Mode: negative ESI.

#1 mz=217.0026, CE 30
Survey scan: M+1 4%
59.013  100 [C2H3O2- loss of C2H8O4P2]
174.992  47 [C2H9O5P2- loss of C2H2O]
217.003  38 [precursor]
156.943  4
174.954  2
116.933  1
132.981  1
173.012  1
Formula C4H12O6P2 ([M-H]-), rings plus double bonds: 0. No structure assigned. RT = 12.7 min

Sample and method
Sample origin: Mus musculus
Instrument: Thermo Q Exactive HF-X Orbitrap
Study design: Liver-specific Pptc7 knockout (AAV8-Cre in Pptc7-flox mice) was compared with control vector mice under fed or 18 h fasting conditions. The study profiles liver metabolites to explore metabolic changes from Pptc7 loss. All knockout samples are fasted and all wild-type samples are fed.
Genotype: wild type
Extract: acetonitrile/methanol/water 4/4/2
Treatment: fed (control)
Material: Liver
Method: HILIC negative mode
Title: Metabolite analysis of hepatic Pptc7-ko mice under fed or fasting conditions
